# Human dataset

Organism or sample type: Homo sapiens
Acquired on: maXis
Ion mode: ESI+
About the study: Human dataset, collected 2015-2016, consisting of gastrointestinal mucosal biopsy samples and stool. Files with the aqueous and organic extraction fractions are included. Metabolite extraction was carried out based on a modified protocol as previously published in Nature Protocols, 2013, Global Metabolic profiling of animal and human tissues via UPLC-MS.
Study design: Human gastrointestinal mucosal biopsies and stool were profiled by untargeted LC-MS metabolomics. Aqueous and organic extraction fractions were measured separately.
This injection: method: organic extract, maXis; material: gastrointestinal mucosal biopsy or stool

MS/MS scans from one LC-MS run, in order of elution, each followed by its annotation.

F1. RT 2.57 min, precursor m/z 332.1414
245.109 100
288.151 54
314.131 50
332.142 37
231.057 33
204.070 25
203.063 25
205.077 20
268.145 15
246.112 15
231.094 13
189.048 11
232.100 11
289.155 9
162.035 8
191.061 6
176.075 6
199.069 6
C17H19FN3O3+; most likely C17H18FN3O3 as [M+H]+. No structure assigned. Class: Quinolines and derivatives.
Fragment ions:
- m/z 189.048 C10H6FN2O+
- m/z 191.061 C10H8FN2O+
- m/z 199.069 C12H8FN2+
- m/z 231.057 C12H8FN2O2+
- m/z 232.100 C13H14NO3+
- m/z 288.151 C16H19FN3O+ loss of CO2
- m/z 314.131 C17H17FN3O2+ loss of H2O
- m/z 332.142 precursor

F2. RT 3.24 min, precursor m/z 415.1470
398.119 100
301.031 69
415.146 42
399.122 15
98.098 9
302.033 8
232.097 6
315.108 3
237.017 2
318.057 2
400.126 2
[M+H]+ of flecainide (C17H20F6N2O3); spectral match. O=C(NCC1CCCCN1)c1cc(OCC(F)(F)F)ccc1OCC(F)(F)F.
Fragment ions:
- m/z 237.017 C9H5F4O3+
- m/z 301.031 C11H7F6O3+ (*C(=O)c1cc(OCC(F)(F)F)ccc1OCC(F)(F)F)
- m/z 318.057 C11H10F6NO3+ (*NC(=O)c1cc(OCC(F)(F)F)ccc1OCC(F)(F)F)
- m/z 398.119 C17H18F6NO3+ loss of NH3
- m/z 415.146 precursor

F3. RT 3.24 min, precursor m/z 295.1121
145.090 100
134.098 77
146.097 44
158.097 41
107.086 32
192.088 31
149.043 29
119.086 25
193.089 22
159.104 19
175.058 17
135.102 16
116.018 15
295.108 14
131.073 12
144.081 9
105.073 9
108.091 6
C14H19N2O3S+; most likely C14H18N2O3S as [M+H]+. No structure assigned.
Fragment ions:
- m/z 105.073 C5H13S+
- m/z 107.086 C8H11+
- m/z 116.018 C4H6NOS+
- m/z 119.086 C9H11+
- m/z 134.098 C9H12N+
- m/z 144.081 C10H10N+
- m/z 146.097 C10H12N+
- m/z 149.043 C9H9S+
- m/z 158.097 C11H12N+
- m/z 175.058 C11H11S+

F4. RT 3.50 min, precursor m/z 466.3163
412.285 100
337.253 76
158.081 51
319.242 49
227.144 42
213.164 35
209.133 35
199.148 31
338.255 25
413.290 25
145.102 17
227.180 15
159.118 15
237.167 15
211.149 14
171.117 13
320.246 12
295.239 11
C26H43NO6, [M+H]+: glycocholic acid or an isomer (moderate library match). CC(CCC(O)=NCC(=O)O)C1CCC2C3C(O)CC4CC(O)CCC4(C)C3CC(O)C12C.
Fragment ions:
- m/z 145.102 C11H13+
- m/z 158.081 C7H12NO3+
- m/z 159.118 C12H15+
- m/z 171.117 C13H15+
- m/z 199.148 C15H19+
- m/z 209.133 C16H17+
- m/z 211.149 C16H19+
- m/z 213.164 C16H21+
- m/z 227.144 C16H19O+
- m/z 227.180 C17H23+
- m/z 237.167 C18H21+
- m/z 319.242 C24H31+
- m/z 337.253 C24H33O+
- m/z 412.285 C26H38NO3+ loss of 3 H2O

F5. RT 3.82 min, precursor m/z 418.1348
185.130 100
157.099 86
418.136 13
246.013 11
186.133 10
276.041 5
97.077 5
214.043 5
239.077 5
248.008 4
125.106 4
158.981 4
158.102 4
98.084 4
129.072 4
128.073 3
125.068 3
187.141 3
Ion formula probably C21H25ClN3O2S+. Class: Benzothiazines.
Chance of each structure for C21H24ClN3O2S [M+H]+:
- NC(=O)C1(O)CCN(CCCN2c3ccccc3Sc3ccc(Cl)cc32)CC1 (in silico) (0.10)
- something else (0.90)
Fragment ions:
- m/z 97.077 C5H9N2+
- m/z 125.106 C7H13N2+
- m/z 157.099 C7H13N2O2+
- m/z 185.130 C9H17N2O2+
- m/z 246.013 C13H9ClNS+
- m/z 418.136 precursor

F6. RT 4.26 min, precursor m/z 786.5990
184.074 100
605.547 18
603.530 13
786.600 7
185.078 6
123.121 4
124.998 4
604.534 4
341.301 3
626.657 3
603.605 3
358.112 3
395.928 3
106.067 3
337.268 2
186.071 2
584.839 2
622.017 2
phosphatidylcholine; PC 36:2; C44H84NO8P; [M+H]+.
Fragment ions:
- m/z 184.074 C5H15NO4P+
- m/z 786.600 precursor

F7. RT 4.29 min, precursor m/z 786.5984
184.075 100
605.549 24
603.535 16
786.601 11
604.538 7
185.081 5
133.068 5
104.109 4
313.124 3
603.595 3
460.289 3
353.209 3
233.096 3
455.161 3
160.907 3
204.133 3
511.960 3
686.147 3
Lipid: PC 36:2 (C44H84NO8P, [M+H]+).
Fragment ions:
- m/z 184.075 C5H15NO4P+
- m/z 185.081 C9H13O4+
- m/z 603.535 C39H71O4+
- m/z 786.601 precursor

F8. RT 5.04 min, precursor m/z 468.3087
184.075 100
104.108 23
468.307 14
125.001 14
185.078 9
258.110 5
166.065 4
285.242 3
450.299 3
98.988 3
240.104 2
lysophosphatidylcholine; LPC 14:0; C22H46NO7P; [M+H]+.
Fragment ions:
- m/z 104.108 C5H14NO+
- m/z 125.001 C2H6O4P+
- m/z 258.110 C8H21NO6P+
- m/z 468.307 precursor

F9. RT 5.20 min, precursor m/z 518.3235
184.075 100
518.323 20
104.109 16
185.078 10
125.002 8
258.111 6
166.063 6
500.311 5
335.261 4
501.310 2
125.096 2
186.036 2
[M+H]+ of LPC 18:3, C26H48NO7P (rule-based lipid annotation). Double-bond position and branching are not determined.
Fragment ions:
- m/z 104.109 C5H14NO+
- m/z 125.002 C2H6O4P+
- m/z 166.063 C5H13NO3P+
- m/z 258.111 C8H21NO6P+
- m/z 335.261 C21H35O3+
- m/z 500.311 C26H47NO6P+ loss of H2O
- m/z 518.323 precursor

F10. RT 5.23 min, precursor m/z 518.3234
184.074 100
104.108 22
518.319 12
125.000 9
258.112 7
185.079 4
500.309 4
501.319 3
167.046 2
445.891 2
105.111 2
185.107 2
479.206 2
Level 3: LPC 18:3 | C26H48NO7P | [M+H]+. Double-bond position and branching are not determined.
Fragment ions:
- m/z 104.108 C5H14NO+
- m/z 125.000 C2H6O4P+
- m/z 184.074 C5H15NO4P+

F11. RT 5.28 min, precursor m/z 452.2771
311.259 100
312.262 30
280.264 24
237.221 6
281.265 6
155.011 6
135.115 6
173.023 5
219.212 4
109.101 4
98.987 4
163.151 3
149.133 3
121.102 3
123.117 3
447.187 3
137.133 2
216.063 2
lysophosphatidylethanolamine; LPE 16:1; C21H42NO7P; [M+H]+.
Fragment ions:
- m/z 109.101 C8H13+
- m/z 155.011 C3H8O5P+
- m/z 219.212 C16H27+
- m/z 237.221 C16H29O+
- m/z 280.264 C18H34NO+
- m/z 311.259 C19H35O3+

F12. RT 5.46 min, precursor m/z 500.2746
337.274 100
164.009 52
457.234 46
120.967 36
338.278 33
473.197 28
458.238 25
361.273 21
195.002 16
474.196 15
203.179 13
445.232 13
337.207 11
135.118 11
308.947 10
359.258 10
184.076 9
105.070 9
Composition C23H44NNaO7P+; not identified further.
Fragment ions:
- m/z 105.070 C8H9+
- m/z 120.967 C2H2O4P+
- m/z 135.118 C10H15+
- m/z 164.009 C2H8NNaO4P+
- m/z 359.258 C21H36NaO3+
- m/z 361.273 C21H38NaO3+
- m/z 445.232 C20H39NaO7P+ loss of C3H5N
- m/z 457.234 C21H39NaO7P+ loss of C2H5N

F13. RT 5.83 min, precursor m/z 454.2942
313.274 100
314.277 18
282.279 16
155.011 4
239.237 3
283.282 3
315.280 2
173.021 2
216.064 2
Level 3: LPE 16:0 | C21H44NO7P | [M+H]+.
Fragment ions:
- m/z 282.279 C18H36NO+
- m/z 313.274 C19H37O3+

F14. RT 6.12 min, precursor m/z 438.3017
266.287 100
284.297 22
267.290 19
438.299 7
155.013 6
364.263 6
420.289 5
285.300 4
[M+H]+ of LPE O-16:1, C21H44NO6P; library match, given at the level the spectrum supports. Double-bond position and branching are not determined.
Fragment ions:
- m/z 266.287 C18H36N+
- m/z 284.297 C18H38NO+
- m/z 364.263 C18H39NO4P+ loss of C3H6O2
- m/z 420.289 C21H43NO5P+ loss of H2O
- m/z 438.299 precursor

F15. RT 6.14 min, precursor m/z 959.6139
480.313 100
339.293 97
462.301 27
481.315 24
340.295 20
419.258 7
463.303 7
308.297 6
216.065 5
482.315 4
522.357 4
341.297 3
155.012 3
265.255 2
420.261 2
Composition C46H93N2O14P2+; not identified further.
Fragment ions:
- m/z 308.297 C20H38NO+

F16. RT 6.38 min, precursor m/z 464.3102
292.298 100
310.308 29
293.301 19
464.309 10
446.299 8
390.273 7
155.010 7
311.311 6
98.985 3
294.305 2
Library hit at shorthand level: LPE O-18:2 | C23H46NO6P | [M+H]+.
Fragment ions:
- m/z 155.010 C3H8O5P+
- m/z 292.298 C20H38N+

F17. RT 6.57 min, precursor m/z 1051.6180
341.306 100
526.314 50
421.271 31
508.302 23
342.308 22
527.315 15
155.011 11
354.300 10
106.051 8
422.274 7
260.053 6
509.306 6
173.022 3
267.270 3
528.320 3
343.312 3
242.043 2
Composition C48H97N2O18P2+; not identified further. Class: Glycerophospholipids.
Fragment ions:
- m/z 106.051 C3H8NO3+
- m/z 155.011 C3H8O5P+
- m/z 260.053 C6H15NO8P+
- m/z 341.306 C21H41O3+
- m/z 354.300 C21H40NO3+

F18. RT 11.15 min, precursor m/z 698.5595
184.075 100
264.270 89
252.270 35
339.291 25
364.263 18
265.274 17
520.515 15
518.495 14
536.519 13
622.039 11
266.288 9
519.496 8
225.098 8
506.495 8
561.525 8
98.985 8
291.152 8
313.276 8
Lipid: HexCer 18:1;O2/16:1 (C40H75NO8, [M+H]+).
Fragment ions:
- m/z 225.098 C8H17O7+
- m/z 252.270 C17H34N+
- m/z 264.270 C18H34N+
- m/z 266.288 C18H36N+
- m/z 313.276 C19H37O3+
- m/z 339.291 C21H39O3+
- m/z 364.263 C25H34NO+
- m/z 506.495 C33H64NO2+
- m/z 518.495 C34H64NO2+
- m/z 519.496 C38H63+
- m/z 520.515 C34H66NO2+
- m/z 536.519 C38H66N+
- m/z 561.525 C37H69O3+

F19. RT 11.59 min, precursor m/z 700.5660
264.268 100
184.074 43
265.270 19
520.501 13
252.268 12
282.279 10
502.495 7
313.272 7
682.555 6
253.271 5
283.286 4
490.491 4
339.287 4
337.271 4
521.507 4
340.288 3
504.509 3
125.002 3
Level 3: C40H77NO8 | [M+H]+ | HexCer 18:1;O2/16:0 or isomer.
Fragment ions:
- m/z 252.268 C17H34N+
- m/z 264.268 C18H34N+
- m/z 282.279 C18H36NO+

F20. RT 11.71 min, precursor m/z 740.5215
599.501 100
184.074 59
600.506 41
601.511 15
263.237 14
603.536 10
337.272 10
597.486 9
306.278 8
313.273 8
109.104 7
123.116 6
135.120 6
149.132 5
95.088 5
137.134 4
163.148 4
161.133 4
Composition C41H75NO8P+; not identified further.
Fragment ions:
- m/z 123.116 C9H15+
- m/z 137.134 C10H17+
- m/z 149.132 C11H17+
- m/z 163.148 C12H19+
- m/z 184.074 C5H15NO4P+
- m/z 263.237 C18H31O+
- m/z 306.278 C20H36NO+
- m/z 313.273 C19H37O3+
- m/z 603.536 C39H71O4+

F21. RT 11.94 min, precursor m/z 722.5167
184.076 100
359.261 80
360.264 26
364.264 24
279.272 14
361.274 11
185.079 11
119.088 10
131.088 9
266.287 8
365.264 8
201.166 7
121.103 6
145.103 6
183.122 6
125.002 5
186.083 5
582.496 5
Composition C41H73NO7P+; not identified further.
Fragment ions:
- m/z 121.103 C9H13+
- m/z 145.103 C11H13+
- m/z 201.166 C15H21+
- m/z 266.287 C18H36N+
- m/z 359.261 C23H35O3+
- m/z 361.274 C23H37O3+

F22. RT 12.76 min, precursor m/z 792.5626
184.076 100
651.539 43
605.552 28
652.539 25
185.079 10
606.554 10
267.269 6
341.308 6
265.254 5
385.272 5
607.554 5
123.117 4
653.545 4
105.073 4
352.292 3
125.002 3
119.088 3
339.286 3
Composition C45H79NO8P+; not identified further. Class: Glycerophospholipids.
Fragment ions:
- m/z 184.076 C12H10NO+
- m/z 265.254 C18H33O+
- m/z 267.269 C18H35O+
- m/z 341.308 C21H41O3+
- m/z 605.552 C39H73O4+
- m/z 651.539 C43H71O4+
